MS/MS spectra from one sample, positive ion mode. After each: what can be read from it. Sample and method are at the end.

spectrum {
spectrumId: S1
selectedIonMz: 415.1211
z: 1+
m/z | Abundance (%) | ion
151.0367 | 17 | C6H8NaO3+
191.0677 | 9 | C9H12NaO3+
215.0161 | 5 | C6H8NaO7+
235.0580 | 7 | C10H12NaO5+
253.0686 | 5 | C10H14NaO6+
281.0634 | 15 | C11H14NaO7+
297.0571 | 6 | C11H14NaO8+
325.0532 | 21 | C12H14NaO9+ loss of C4H10O2
343.0642 | 24 | 
415.1208 | 100 | C16H24NaO11+ precursor
}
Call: C16H24NaO11+; most likely C16H24O11 as [M+Na]+. No structure assigned. (p = 0.98). Elutes at 294 s.

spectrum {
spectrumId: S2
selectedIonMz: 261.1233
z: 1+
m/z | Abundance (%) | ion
86.0966 | 8 | 
98.0602 | 16 | C5H8NO+
107.0492 | 19 | C7H7O+
136.0758 | 82 | C8H10NO+
147.0441 | 5 | C9H7O2+
154.0737 | 5 | 
155.0816 | 13 | C7H11N2O2+
158.0603 | 4 | 
233.1284 | 8 | C13H17N2O2+ loss of CO
261.1234 | 100 | C14H17N2O3+ precursor
}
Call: Formula C14H16N2O3, ion [M+H]+. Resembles cyclo(tyrosyl-prolyl) (O=C1C(Cc2ccc(O)cc2)N=C(O)C2CCCN12) but not peak for peak; possibly an isomer. Belongs to Organic acids and derivatives / Carboxylic acids and derivatives. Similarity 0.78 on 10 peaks. Elutes at 298 s.

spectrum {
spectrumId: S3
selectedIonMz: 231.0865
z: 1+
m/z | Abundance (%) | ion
85.0286 | 10 | C4H5O2+
95.0128 | 11 | C5H3O2+
97.0285 | 6 | C5H5O2+
113.0234 | 9 | C5H5O3+
123.0077 | 19 | 
141.0182 | 100 | C6H5O4+ loss of C4H10O2
159.0289 | 22 | C6H7O5+ loss of C4H8O
}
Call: Ion formula C10H15O6+; adduct and structure open. (p = 1.00). Elutes at 278 s.

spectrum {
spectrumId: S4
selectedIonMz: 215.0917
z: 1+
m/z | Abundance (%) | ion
97.0284 | 4 | C5H5O2+
115.0390 | 7 | C5H7O3+
125.0234 | 100 | C6H5O3+ loss of C4H10O2
133.0496 | 4 | 
143.0338 | 4 | C6H7O4+ loss of C4H8O
161.0446 | 11 | C6H9O5+ loss of C4H6
197.0808 | 22 | C10H13O4+ loss of H2O
215.0921 | 21 | C10H15O5+ precursor
}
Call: Best ion formula, uncertain: C10H15O5+. (p = 0.72). Elutes at 270 s.

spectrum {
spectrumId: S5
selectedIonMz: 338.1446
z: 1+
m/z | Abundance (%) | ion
97.0285 | 17 | C5H5O2+
111.0441 | 27 | C6H7O2+
115.0390 | 26 | C5H7O3+
129.0546 | 28 | C6H9O3+
139.0390 | 35 | C7H7O3+
157.0497 | 21 | C7H9O4+
229.0709 | 43 | C10H13O6+
271.0811 | 38 | C12H15O7+ loss of CH9NO2
289.0917 | 100 | C12H17O8+ loss of CH7NO
303.1072 | 49 | C13H19O8+ loss of H2O + NH3
}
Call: C13H24NO9+; most likely C13H20O9 as [M+NH4]+. No structure assigned. (p = 0.99). Elutes at 295 s.

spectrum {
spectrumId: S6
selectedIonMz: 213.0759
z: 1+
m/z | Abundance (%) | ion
85.0286 | 32 | C4H5O2+
95.0128 | 34 | C5H3O2+
97.0285 | 16 | C5H5O2+
113.0234 | 25 | C5H5O3+
123.0078 | 52 | 
141.0183 | 100 | C6H5O4+ loss of C4H8O
159.0288 | 7 | C6H7O5+ loss of C4H6
177.0547 | 10 | C10H9O3+ loss of 2 H2O
195.0651 | 6 | C10H11O4+ loss of H2O
213.0758 | 45 | C10H13O5+ precursor
}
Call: Ion formula C10H13O5+; adduct and structure open. (p = 1.00). Elutes at 275 s.

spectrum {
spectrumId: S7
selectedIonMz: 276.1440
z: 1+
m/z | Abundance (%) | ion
88.0394 | 58 | C3H6NO2+
98.0601 | 14 | C5H8NO+
98.0965 | 21 | C6H12N+
130.0864 | 21 | C6H12NO2+
144.0654 | 13 | C6H10NO3+
144.1021 | 26 | C7H14NO2+
212.0379 | 15 | 
230.1389 | 100 | C11H20NO4+ loss of CH2O2
240.0329 | 15 | 
258.0430 | 15 | 
}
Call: C12H22NO6+; most likely C12H21NO6 as [M+H]+. No structure assigned. Class: Carboxylic acids and derivatives. (p = 0.92). Elutes at 281 s.

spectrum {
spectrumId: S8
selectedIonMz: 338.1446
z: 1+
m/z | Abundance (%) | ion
97.0285 | 29 | C5H5O2+
111.0441 | 63 | C6H7O2+
115.0391 | 48 | C5H7O3+
129.0546 | 60 | C6H9O3+
139.0390 | 71 | C7H7O3+
157.0498 | 48 | C7H9O4+
229.0708 | 76 | C10H13O6+
271.0812 | 52 | C12H15O7+ loss of CH9NO2
289.0917 | 100 | C12H17O8+ loss of CH7NO
303.1069 | 83 | C13H19O8+ loss of H2O + NH3
}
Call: C13H24NO9+; most likely C13H20O9 as [M+NH4]+. No structure assigned. (p = 0.99). Elutes at 270 s.

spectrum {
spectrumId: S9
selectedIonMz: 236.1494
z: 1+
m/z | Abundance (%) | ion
83.0493 | 10 | C5H7O+
101.0598 | 44 | C5H9O2+
111.0442 | 5 | C6H7O2+
129.0547 | 16 | C6H9O3+
159.0653 | 7 | C7H11O4+ loss of C3H11NO
201.1122 | 100 | C10H17O4+ loss of H2O + NH3
}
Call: Ion formula C10H22NO5+; adduct and structure open. (p = 1.00). Elutes at 299 s.

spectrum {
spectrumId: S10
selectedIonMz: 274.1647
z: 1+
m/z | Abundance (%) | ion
86.0966 | 18 | C5H12N+
111.0441 | 19 | C6H7O2+
127.0628 | 12 | 
130.0654 | 8 | C9H8N+
143.0704 | 8 | C7H11O3+
159.0892 | 7 | 
196.1332 | 14 | C11H18NO2+ loss of C2H6O3
228.1597 | 100 | C12H22NO3+ loss of CH2O2
242.1391 | 8 | C12H20NO4+ loss of CH4O
274.1649 | 33 | C13H24NO5+ precursor
}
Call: C13H24NO5+; most likely C13H23NO5 as [M+H]+. No structure assigned. Class: Carboxylic acids and derivatives. (p = 0.99). Elutes at 285 s.

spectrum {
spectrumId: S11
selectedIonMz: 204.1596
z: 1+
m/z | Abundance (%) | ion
86.0966 | 100 | C5H12N+
101.0598 | 19 | C5H9O2+
132.1019 | 33 | C6H14NO2+ loss of C4H8O
}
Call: C10H22NO3+; most likely C10H21NO3 as [M+H]+. No structure assigned. Class: Carboxylic acids and derivatives. (p = 0.98). Elutes at 295 s.

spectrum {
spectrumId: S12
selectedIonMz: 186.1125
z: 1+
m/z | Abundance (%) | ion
84.9599 | 12 | 
85.0650 | 60 | C5H9O+
86.0602 | 100 | C4H8NO+
90.0551 | 50 | C3H8NO2+ loss of C6H8O
101.0598 | 22 | C5H9O2+ loss of C4H7NO
102.0550 | 53 | C4H8NO2+ loss of C5H8O
114.0550 | 52 | C5H8NO2+ loss of C4H8O
126.0551 | 11 | C6H8NO2+ loss of C3H8O
132.0656 | 29 | C5H10NO3+ loss of C4H6
186.1126 | 94 | C9H16NO3+ precursor
}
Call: Ion formula C9H16NO3+; adduct and structure open. (p = 1.00). Elutes at 269 s.

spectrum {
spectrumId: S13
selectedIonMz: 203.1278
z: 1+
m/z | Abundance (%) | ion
85.0286 | 9 | C4H5O2+
85.0650 | 100 | C5H9O+
95.0492 | 6 | C6H7O+
113.0234 | 34 | 
113.0597 | 88 | C6H9O2+ loss of C4H10O2
131.0340 | 88 | C5H7O4+ loss of C5H12
131.0703 | 28 | C6H11O3+ loss of C4H8O
143.0705 | 3 | 
}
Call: Ion formula C10H19O4+; adduct and structure open. (p = 1.00). Elutes at 284 s.

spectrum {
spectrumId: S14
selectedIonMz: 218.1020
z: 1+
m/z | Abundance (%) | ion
84.0445 | 30 | C4H6NO+
98.0601 | 21 | C5H8NO+
116.0707 | 36 | C5H10NO2+
144.0656 | 100 | C6H10NO3+ loss of C3H6O2
145.0843 | 30 | 
158.0813 | 20 | C7H12NO3+ loss of C2H4O2
176.0919 | 11 | C7H14NO4+ loss of C2H2O
186.0759 | 8 | C8H12NO4+ loss of CH4O
218.1001 | 4 | C9H16NO5+ precursor
}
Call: C9H16NO5+; most likely C9H15NO5 as [M+H]+. No structure assigned. Class: Carboxylic acids and derivatives. (p = 0.92). Elutes at 273 s.
Ranked candidates for C9H15NO5 [M+H]+: dimethyl (2S)-2-acetamidopentanedioate, COC(=O)CCC(NC(C)=O)C(=O)OC 0.17; 2-(propanoylamino)hexanedioic acid, CCC(=O)NC(CCCC(=O)O)C(=O)O (in silico) 0.05; not listed 0.78

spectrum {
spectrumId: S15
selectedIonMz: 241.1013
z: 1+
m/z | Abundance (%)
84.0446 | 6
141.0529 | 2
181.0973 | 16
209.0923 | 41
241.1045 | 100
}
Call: Unknown. Elutes at 292 s.

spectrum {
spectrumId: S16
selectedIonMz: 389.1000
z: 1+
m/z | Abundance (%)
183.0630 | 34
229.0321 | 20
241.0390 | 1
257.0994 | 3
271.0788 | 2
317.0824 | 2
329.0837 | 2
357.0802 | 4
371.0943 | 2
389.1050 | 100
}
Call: Unassigned. Elutes at 278 s.

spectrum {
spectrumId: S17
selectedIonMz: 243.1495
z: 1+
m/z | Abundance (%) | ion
84.0445 | 10 | C4H6NO+
93.0699 | 5 | C7H9+
97.0285 | 13 | 
111.0441 | 4 | 
121.0648 | 100 | C8H9O+
123.0917 | 23 | C7H11N2+
129.0547 | 8 | 
130.0499 | 25 | 
202.1071 | 5 | 
243.1493 | 21 | C15H19N2O+ precursor
}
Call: Ion formula C15H19N2O+; adduct and structure open. (p = 0.99). Elutes at 269 s.

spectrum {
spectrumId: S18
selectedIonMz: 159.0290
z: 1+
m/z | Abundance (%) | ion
85.0286 | 31 | C4H5O2+ loss of C2H2O3
95.0128 | 38 | C5H3O2+ loss of CH2O2 + H2O
97.0285 | 12 | C5H5O2+ loss of CH2O3
113.0233 | 24 | C5H5O3+ loss of CH2O2
123.0077 | 42 | 
128.9508 | 4 | 
141.0182 | 100 | C6H5O4+ loss of H2O
159.0290 | 5 | C6H7O5+ precursor
}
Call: Ion formula C6H7O5+; adduct and structure open. (p = 1.00). Elutes at 277 s.

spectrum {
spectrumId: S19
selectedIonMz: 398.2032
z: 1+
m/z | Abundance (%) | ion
85.0286 | 7 | C4H5O2+
101.0598 | 10 | C5H9O2+
111.0441 | 16 | C6H7O2+
127.0390 | 6 | C6H7O3+
129.0547 | 100 | C6H9O3+
141.0910 | 65 | C8H13O2+
145.0497 | 7 | C6H9O4+
183.1017 | 31 | C10H15O3+
201.1122 | 92 | C10H17O4+
345.1550 | 15 | C16H25O8+ loss of 2 H2O + NH3
}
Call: C16H32NO10+; most likely C16H28O10 as [M+NH4]+. No structure assigned. (p = 0.97). Elutes at 298 s.

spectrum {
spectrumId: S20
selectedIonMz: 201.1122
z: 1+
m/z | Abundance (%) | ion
83.0493 | 32 | C5H7O+
101.0598 | 100 | C5H9O2+
111.0441 | 8 | C6H7O2+ loss of C4H10O2
129.0546 | 18 | C6H9O3+ loss of C4H8O
141.0909 | 5 | C8H13O2+ loss of C2H4O2
201.1121 | 51 | C10H17O4+ precursor
}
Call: Ion formula C10H17O4+; adduct and structure open. (p = 1.00). Elutes at 294 s.

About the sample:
Sample origin: Serratia plymuthica
MS platform: Q-Exactive
Preparation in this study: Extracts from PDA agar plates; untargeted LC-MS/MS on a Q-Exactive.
Treatment: monoculture
Medium: PDA agar
Dataset: Fusarium - Serratia Interaction
Accession: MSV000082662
